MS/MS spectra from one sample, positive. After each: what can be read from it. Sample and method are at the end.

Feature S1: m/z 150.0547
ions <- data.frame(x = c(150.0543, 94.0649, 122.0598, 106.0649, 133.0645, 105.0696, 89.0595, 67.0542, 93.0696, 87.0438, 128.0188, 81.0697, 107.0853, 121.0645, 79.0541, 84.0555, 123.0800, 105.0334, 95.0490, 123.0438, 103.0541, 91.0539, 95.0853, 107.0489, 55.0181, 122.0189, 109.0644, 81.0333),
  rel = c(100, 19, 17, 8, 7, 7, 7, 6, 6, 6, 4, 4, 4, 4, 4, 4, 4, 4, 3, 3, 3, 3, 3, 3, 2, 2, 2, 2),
  ann = c("C8H8NO2+ (precursor)", "C6H8N+ (loss of C2O2)", "C7H8NO+ (loss of CO)", "C7H8N+ (loss of CO2)", NA, NA, NA, "C5H7+ (loss of C3HNO2)", NA, NA, NA, NA, NA, NA, "C6H7+ (loss of C2HNO2)", NA, NA, "C7H5O+ (loss of CH3NO)", "C6H7O+ (loss of C2HNO)", "C7H7O2+ (loss of HCN)", NA, "C7H7+ (loss of CHNO2)", NA, "C7H7O+ (loss of HNCO)", "C3H3O+ (loss of C5H5NO)", NA, NA, "C5H5O+ (loss of C3H3NO)"))
ID: Ion formula C8H8NO2+; adduct and structure open. (p = 1.00). Retention 29 s.
Chance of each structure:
  Pyridoxal, Cc1ncc(CO)c(C=O)c1O as [M+H-H2O]+, p=24%
  C1=C2c3occc3CN2CO1 as [M+H]+, p=3%
  4-methylfuro[2,3-b]pyridin-2-ol, Cc1ccnc2oc(O)cc12 as [M+H]+, p=3%
  none of these, p=70%

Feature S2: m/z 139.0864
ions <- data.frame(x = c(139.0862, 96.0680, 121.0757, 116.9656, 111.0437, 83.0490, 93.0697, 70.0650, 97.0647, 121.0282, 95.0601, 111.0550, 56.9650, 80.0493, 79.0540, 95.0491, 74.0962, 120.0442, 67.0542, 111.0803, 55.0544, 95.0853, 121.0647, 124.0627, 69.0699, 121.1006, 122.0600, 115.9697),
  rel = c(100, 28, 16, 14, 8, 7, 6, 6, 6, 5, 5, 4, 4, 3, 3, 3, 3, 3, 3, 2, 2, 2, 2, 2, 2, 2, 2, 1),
  ann = c("C7H11N2O+ (precursor)", NA, "C7H9N2+ (loss of H2O)", NA, NA, "C5H7O+ (loss of C2H4N2)", NA, "C4H8N+ (loss of C3H3NO)", "C6H9O+ (loss of CH2N2)", NA, "C5H7N2+ (loss of C2H4O)", "C5H7N2O+ (loss of C2H4)", NA, "C5H6N+ (loss of C2H5NO)", "C6H7+ (loss of CH4N2O)", "C6H7O+ (loss of CH4N2)", NA, NA, "C5H7+ (loss of C2H4N2O)", NA, "C4H7+ (loss of C3H4N2O)", NA, NA, NA, "C5H9+ (loss of C2H2N2O)", NA, "C7H8NO+ (loss of NH3)", NA))
ID: Ion formula C7H11N2O+; adduct and structure open. (p = 0.93). Retention 55 s.

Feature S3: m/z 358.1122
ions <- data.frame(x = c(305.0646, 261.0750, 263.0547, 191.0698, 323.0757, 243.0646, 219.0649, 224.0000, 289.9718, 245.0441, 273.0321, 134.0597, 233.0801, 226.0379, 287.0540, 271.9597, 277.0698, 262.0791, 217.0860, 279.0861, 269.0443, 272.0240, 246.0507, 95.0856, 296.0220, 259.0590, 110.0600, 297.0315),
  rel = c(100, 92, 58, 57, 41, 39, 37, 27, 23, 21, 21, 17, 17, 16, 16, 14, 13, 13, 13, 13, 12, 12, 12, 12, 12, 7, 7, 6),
  ann = c("C15H13O7+ (loss of 2 H2O + NH3)", "C14H13O5+ (loss of CH7NO4)", "C13H11O6+ (loss of C2H9NO3)", "C11H11O3+ (loss of C4H9NO6)", "C15H15O8+ (loss of H2O + NH3)", "C14H11O4+ (loss of CH9NO5)", "C12H11O4+ (loss of C3H9NO5)", NA, NA, "C13H9O5+ (loss of C2H11NO4)", NA, NA, "C13H13O4+ (loss of C2H7NO5)", NA, "C15H11O6+ (loss of H9NO3)", NA, "C14H13O6+ (loss of CH7NO3)", NA, "C13H13O3+ (loss of C2H7NO6)", "C14H15O6+ (loss of CH5NO3)", "C15H9O5+ (loss of H11NO4)", NA, NA, "C7H11+", NA, "C14H11O5+ (loss of CH9NO4)", NA, NA))
ID: C15H20NO9+; most likely C15H16O9 as [M+NH4]+. No structure assigned. (p = 0.97). Retention 79 s.

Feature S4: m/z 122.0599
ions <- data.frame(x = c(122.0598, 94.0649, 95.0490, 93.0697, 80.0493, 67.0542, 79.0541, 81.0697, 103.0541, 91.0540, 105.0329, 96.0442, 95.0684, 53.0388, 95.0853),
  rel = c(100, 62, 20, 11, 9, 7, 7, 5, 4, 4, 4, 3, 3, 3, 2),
  ann = c("C7H8NO+ (precursor)", "C6H8N+ (loss of CO)", "C6H7O+ (loss of HCN)", NA, "C5H6N+ (loss of C2H2O)", "C5H7+ (loss of C2HNO)", "C6H7+ (loss of HNCO)", NA, NA, NA, "C7H5O+ (loss of NH3)", "C5H6NO+ (loss of C2H2)", NA, "C4H5+ (loss of C3H3NO)", NA))
ID: Ion formula C7H8NO+; adduct and structure open. (p = 1.00). Retention 71 s.

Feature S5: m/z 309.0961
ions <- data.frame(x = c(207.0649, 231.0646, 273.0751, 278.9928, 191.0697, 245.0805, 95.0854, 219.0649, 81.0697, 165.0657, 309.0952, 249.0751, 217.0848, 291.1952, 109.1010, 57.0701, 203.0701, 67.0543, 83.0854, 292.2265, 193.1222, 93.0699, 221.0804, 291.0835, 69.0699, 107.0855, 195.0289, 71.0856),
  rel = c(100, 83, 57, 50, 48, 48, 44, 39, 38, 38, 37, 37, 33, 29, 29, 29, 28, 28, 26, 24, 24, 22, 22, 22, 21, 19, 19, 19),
  ann = c("C11H11O4+ (loss of C4H6O3)", "C13H11O4+ (loss of C2H6O3)", "C15H13O5+ (loss of 2 H2O)", NA, "C11H11O3+ (loss of C4H6O4)", "C14H13O4+ (loss of CH2O2 + H2O)", "C7H11+", "C12H11O4+ (loss of C3H6O3)", "C6H9+", NA, "C15H17O7+ (precursor)", "C13H13O5+ (loss of C2H4O2)", "C13H13O3+ (loss of C2H4O4)", NA, "C8H13+ (loss of C7H4O7)", "C4H9+", "C12H11O3+ (loss of C3H6O4)", "C5H7+", "C6H11+", NA, "C12H17O2+ (loss of C3O5)", "C7H9+", "C12H13O4+ (loss of C3H4O3)", NA, "C5H9+", "C8H11+", "C9H7O5+ (loss of C6H10O2)", "C5H11+"))
ID: Ion formula C15H17O7+; adduct and structure open. (p = 0.99). Retention 11 s.

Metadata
Organism: Alternaria
Acquired on: Q Exactive
Sample: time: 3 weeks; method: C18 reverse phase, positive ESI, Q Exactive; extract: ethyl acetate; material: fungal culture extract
Data set: Chemical and Genetic Fungal Diversity
Keywords: LCMS, ALTERNARIA
MassIVE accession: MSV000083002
